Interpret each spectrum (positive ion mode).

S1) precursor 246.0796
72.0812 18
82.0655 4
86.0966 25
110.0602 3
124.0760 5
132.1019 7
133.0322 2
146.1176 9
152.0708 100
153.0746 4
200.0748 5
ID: Formula only (level 4): C10H15NO4S, [M+H]+. Retention time: 162 s.
Peak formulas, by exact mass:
- 72.0812 C4H10N+ (C6H6O4S lost)
- 86.0966 C5H12N+ (C5H4O4S lost)
- 124.0760 C7H10NO+ (C3H6O3S lost)
- 132.1019 C6H14NO2+ (C4H2O2S lost)
- 146.1176 C7H16NO2+ (C3O2S lost)
- 152.0708 C8H10NO2+ (C2H6O2S lost)
- 200.0748 C9H14NO2S+ (CH2O2 lost)

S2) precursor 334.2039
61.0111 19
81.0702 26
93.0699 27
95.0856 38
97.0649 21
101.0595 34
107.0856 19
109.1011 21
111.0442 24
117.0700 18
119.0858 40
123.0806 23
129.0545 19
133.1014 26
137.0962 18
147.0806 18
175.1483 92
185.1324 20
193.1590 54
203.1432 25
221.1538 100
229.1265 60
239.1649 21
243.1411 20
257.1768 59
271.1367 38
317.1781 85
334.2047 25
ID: Composition C16H32NO4S+; not identified further. Retention time: 239 s.
Peak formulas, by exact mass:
- 61.0111 C2H5S+
- 81.0702 C6H9+
- 93.0699 C7H9+
- 95.0856 C7H11+
- 97.0649 C6H9O+
- 101.0595 C5H9O2+
- 107.0856 C8H11+
- 109.1011 C8H13+
- 111.0442 C6H7O2+
- 117.0700 C9H9+
- 119.0858 C9H11+
- 123.0806 C8H11O+
- 129.0545 C6H9O3+
- 133.1014 C10H13+
- 137.0962 C9H13O+ (C7H19NO3S lost)
- 147.0806 C10H11O+ (C6H21NO3S lost)
- 175.1483 C13H19+ (C3H13NO4S lost)
- 185.1324 C14H17+ (C2H15NO4S lost)
- 193.1590 C13H21O+ (C3H11NO3S lost)
- 203.1432 C14H19O+ (C2H13NO3S lost)
- 221.1538 C14H21O2+ (C2H11NO2S lost)
- 229.1265 C12H21O2S+ (C4H11NO2 lost)
- 239.1649 C14H23O3+ (C2H9NOS lost)
- 243.1411 C13H23O2S+ (C3H9NO2 lost)
- 271.1367 C14H23O3S+ (C2H9NO lost)
- 317.1781 C16H29O4S+ (NH3 lost)
- 334.2047 precursor

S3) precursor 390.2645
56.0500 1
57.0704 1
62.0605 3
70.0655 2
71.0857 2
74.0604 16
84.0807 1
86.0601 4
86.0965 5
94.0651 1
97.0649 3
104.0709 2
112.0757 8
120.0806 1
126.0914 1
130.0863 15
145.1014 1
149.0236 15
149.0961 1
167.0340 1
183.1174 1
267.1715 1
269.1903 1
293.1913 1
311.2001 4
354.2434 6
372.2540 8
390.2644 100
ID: Composition C23H36NO4+; not identified further. Likely class: Steroids and steroid derivatives. Retention time: 207 s.
Peak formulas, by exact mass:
- 56.0500 C3H6N+
- 57.0704 C4H9+
- 62.0605 C2H8NO+
- 70.0655 C4H8N+
- 71.0857 C5H11+
- 74.0604 C3H8NO+
- 84.0807 C5H10N+
- 86.0601 C4H8NO+
- 86.0965 C5H12N+
- 94.0651 C6H8N+
- 97.0649 C6H9O+
- 104.0709 C4H10NO2+
- 112.0757 C6H10NO+
- 120.0806 C8H10N+
- 126.0914 C7H12NO+
- 130.0863 C6H12NO2+
- 145.1014 C11H13+
- 149.0236 C8H5O3+
- 149.0961 C10H13O+
- 167.0340 C8H7O4+
- 183.1174 C14H15+
- 269.1903 C19H25O+ (C4H11NO3 lost)
- 293.1913 C21H25O+ (C2H11NO3 lost)
- 311.2001 C21H27O2+ (C2H9NO2 lost)
- 354.2434 C23H32NO2+ (2 H2O lost)
- 372.2540 C23H34NO3+ (H2O lost)
- 390.2644 precursor

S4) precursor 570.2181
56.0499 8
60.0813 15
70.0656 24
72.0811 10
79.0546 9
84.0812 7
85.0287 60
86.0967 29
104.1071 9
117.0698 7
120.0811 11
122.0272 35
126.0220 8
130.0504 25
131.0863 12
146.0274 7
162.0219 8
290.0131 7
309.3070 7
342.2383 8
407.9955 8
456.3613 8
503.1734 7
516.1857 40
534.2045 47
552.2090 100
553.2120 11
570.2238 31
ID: Ion C27H31F2N7O3P+; neutral C27H30F2N7O3P, RDBE 16; structure open. Retention time: 227 s.
Peak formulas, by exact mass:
- 56.0499 C3H6N+
- 60.0813 C3H10N+
- 70.0656 C4H8N+
- 72.0811 C4H10N+
- 84.0812 C5H10N+
- 86.0967 C5H12N+
- 117.0698 C9H9+
- 570.2238 precursor

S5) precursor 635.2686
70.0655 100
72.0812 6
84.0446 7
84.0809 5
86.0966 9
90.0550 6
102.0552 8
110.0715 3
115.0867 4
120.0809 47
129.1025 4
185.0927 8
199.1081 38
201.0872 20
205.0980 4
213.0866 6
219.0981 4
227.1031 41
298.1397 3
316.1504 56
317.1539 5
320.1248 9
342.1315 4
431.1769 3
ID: Likely formula C28H38N6O11 ([M+H]+, ion C28H39N6O11+). Likely class: Polypeptides. Retention time: 142 s.
Chance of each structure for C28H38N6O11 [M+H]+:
- CC(NC(=O)C(CCC(=O)O)NC(=O)C1CCCN1C(=O)C(CC(=O)O)NC(=O)CNC(=O)C(N)Cc1ccccc1)C(=O)O (in silico) 0.15
- something else 0.85
Peak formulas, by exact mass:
- 70.0655 C4H8N+
- 72.0812 C4H10N+
- 84.0446 C4H6NO+
- 84.0809 C5H10N+
- 86.0966 C5H12N+
- 90.0550 C3H8NO2+
- 102.0552 C4H8NO2+
- 120.0809 C8H10N+
- 185.0927 C8H13N2O3+
- 199.1081 C9H15N2O3+
- 201.0872 C8H13N2O4+
- 213.0866 C9H13N2O4+
- 227.1031 C10H15N2O4+
- 316.1504 C13H22N3O6+
- 320.1248 C15H18N3O5+

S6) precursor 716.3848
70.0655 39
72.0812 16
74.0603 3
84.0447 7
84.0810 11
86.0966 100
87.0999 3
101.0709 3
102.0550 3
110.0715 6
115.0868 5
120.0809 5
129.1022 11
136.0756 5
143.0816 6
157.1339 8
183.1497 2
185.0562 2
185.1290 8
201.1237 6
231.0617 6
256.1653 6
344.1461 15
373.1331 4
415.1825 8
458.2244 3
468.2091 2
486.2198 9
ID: Likely formula C31H53N7O12 ([M+H]+, ion C31H54N7O12+). Likely class: Carboxylic acids and derivatives. Retention time: 200 s.
Peak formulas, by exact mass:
- 70.0655 C4H8N+
- 72.0812 C4H10N+
- 84.0447 C4H6NO+
- 84.0810 C5H10N+
- 86.0966 C5H12N+
- 110.0715 C5H8N3+
- 115.0868 C5H11N2O+
- 120.0809 C8H10N+
- 129.1022 C6H13N2O+
- 136.0756 C8H10NO+
- 143.0816 C6H11N2O2+
- 157.1339 C8H17N2O+
- 185.1290 C9H17N2O2+
- 201.1237 C9H17N2O3+
- 256.1653 C12H22N3O3+
- 486.2198 C20H32N5O9+

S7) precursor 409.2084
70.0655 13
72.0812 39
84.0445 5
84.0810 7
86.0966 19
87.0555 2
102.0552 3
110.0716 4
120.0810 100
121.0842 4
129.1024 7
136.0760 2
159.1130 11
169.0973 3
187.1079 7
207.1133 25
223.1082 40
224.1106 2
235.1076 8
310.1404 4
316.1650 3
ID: Likely formula C19H28N4O6 ([M+H]+, ion C19H29N4O6+). Likely class: Polypeptides. Retention time: 143 s.
Chance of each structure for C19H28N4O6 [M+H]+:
- CC(C)C(N)C(=O)NC(CO)C(=O)NC(Cc1ccccc1)C(=O)NCC(=O)O (in silico) 0.22
- something else 0.78
Peak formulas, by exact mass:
- 70.0655 C4H8N+
- 72.0812 C4H10N+
- 84.0445 C4H6NO+
- 84.0810 C5H10N+
- 86.0966 C5H12N+
- 110.0716 C5H8N3+
- 120.0810 C8H10N+
- 129.1024 C6H13N2O+
- 159.1130 C7H15N2O2+
- 187.1079 C8H15N2O3+
- 207.1133 C11H15N2O2+
- 223.1082 C11H15N2O3+ (C8H14N2O3 lost)
- 235.1076 C12H15N2O3+ (C7H14N2O3 lost)
- 310.1404 C14H20N3O5+ (C5H9NO lost)

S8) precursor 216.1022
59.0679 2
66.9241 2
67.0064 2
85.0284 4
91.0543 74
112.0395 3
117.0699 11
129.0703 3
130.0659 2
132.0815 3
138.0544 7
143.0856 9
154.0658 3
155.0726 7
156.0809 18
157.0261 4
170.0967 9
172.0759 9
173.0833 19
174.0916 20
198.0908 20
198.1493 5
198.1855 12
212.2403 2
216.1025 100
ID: Composition C13H14NO2+; not identified further. Retention time: 210 s.
Peak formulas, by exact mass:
- 85.0284 C4H5O2+ (C9H9N lost)
- 91.0543 C7H7+ (C6H7NO2 lost)
- 117.0699 C9H9+ (C4H5NO2 lost)
- 129.0703 C10H9+ (C3H5NO2 lost)
- 132.0815 C9H10N+ (C4H4O2 lost)
- 138.0544 C7H8NO2+ (C6H6 lost)
- 143.0856 C11H11+ (C2H3NO2 lost)
- 156.0809 C11H10N+ (C2H4O2 lost)
- 170.0967 C12H12N+ (CH2O2 lost)
- 172.0759 C11H10NO+ (C2H4O lost)
- 173.0833 C11H11NO+•
- 174.0916 C11H12NO+ (C2H2O lost)
- 198.0908 C13H12NO+ (H2O lost)
- 216.1025 precursor

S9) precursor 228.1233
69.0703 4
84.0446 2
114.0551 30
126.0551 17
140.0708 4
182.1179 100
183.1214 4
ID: Likely formula C11H17NO4 ([M+H]+, ion C11H18NO4+). Retention time: 197 s.
Chance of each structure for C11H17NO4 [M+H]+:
- 2-(2,6-dioxopiperidin-1-yl)-4-methylpentanoic acid, CC(C)CC(C(=O)O)N1C(=O)CCCC1=O 0.15
- 2-(2,6-dioxopiperidin-1-yl)-3-methylpentanoic acid, CCC(C)C(C(=O)O)N1C(=O)CCCC1=O 0.14
- 2-(2,6-dioxopiperidin-1-yl)hexanoic acid, CCCCC(C(=O)O)N1C(=O)CCCC1=O 0.08
- something else 0.63
Peak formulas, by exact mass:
- 69.0703 C5H9+ (C6H9NO4 lost)
- 114.0551 C5H8NO2+ (C6H10O2 lost)
- 126.0551 C6H8NO2+ (C5H10O2 lost)
- 182.1179 C10H16NO2+ (CH2O2 lost)

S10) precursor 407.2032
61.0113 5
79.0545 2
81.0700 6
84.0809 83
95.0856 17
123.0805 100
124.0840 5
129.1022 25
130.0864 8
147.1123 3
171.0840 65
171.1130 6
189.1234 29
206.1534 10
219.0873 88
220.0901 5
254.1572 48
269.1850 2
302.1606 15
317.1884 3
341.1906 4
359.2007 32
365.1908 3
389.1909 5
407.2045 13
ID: Likely formula C18H34N2O4S2 ([M+H]+, ion C18H35N2O4S2+). Retention time: 249 s.
Chance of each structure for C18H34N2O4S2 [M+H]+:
- CSCCC(CCCCC(=O)NCCCCC(NC(C)=O)C(=O)O)SC (in silico) 0.12
- something else 0.88
Peak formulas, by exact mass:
- 61.0113 C2H5S+
- 81.0700 C6H9+
- 84.0809 C5H10N+
- 95.0856 C7H11+
- 123.0805 C8H11O+
- 129.1022 C6H13N2O+
- 130.0864 C6H12NO2+
- 171.0840 C9H15OS+
- 171.1130 C8H15N2O2+
- 189.1234 C8H17N2O3+
- 206.1534 C13H20NO+
- 219.0873 C10H19OS2+ (C8H16N2O3 lost)
- 254.1572 C14H24NOS+ (C4H11NO3S lost)
- 302.1606 C15H28NOS2+ (C3H7NO3 lost)
- 341.1906 C17H29N2O3S+ (CH6OS lost)
- 359.2007 C17H31N2O4S+ (CH4S lost)
- 407.2045 precursor

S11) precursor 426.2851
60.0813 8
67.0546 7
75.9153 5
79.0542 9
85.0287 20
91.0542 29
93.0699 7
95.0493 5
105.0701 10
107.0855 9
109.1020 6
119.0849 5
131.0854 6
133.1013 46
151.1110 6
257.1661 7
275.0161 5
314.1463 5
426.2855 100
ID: acylcarnitine; CAR 16:3;O2; C23H39NO6; [M+H]+. Retention time: 242 s.
Peak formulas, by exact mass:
- 60.0813 C3H10N+
- 67.0546 C5H7+
- 79.0542 C6H7+
- 85.0287 C4H5O2+
- 91.0542 C7H7+
- 93.0699 C7H9+
- 95.0493 C6H7O+
- 105.0701 C8H9+
- 107.0855 C8H11+
- 109.1020 C8H13+
- 119.0849 C9H11+
- 131.0854 C10H11+
- 133.1013 C10H13+
- 151.1110 C10H15O+
- 426.2855 precursor

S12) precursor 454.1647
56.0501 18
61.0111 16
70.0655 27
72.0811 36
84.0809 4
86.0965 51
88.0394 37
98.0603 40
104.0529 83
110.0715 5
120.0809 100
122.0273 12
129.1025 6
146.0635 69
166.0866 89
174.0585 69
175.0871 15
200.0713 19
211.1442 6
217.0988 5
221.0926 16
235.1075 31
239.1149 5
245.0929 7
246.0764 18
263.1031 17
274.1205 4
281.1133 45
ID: Likely formula C20H27N3O7S ([M+H]+, ion C20H28N3O7S+). Likely class: Polypeptides. Retention time: 204 s.
Chance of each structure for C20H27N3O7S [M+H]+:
- CSCCC(NC(C)=O)C(=O)NC(CC(=O)O)C(=O)NC(Cc1ccccc1)C(=O)O (in silico) 0.23
- something else 0.77
Peak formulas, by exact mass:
- 56.0501 C3H6N+
- 61.0111 C2H5S+
- 70.0655 C4H8N+
- 72.0811 C4H10N+
- 84.0809 C5H10N+
- 86.0965 C5H12N+
- 88.0394 C3H6NO2+
- 98.0603 C5H8NO+
- 104.0529 C4H10NS+
- 110.0715 C5H8N3+
- 120.0809 C8H10N+
- 122.0273 C3H8NO2S+
- 129.1025 C6H13N2O+
- 146.0635 C6H12NOS+
- 166.0866 C9H12NO2+
- 174.0585 C7H12NO2S+
- 175.0871 C10H11N2O+
- 200.0713 C12H10NO2+
- 211.1442 C11H19N2O2+
- 221.0926 C11H13N2O3+
- 235.1075 C12H15N2O3+
- 245.0929 C13H13N2O3+
- 263.1031 C13H15N2O4+ (C7H13NO3S lost)
- 281.1133 C13H17N2O5+ (C7H11NO2S lost)
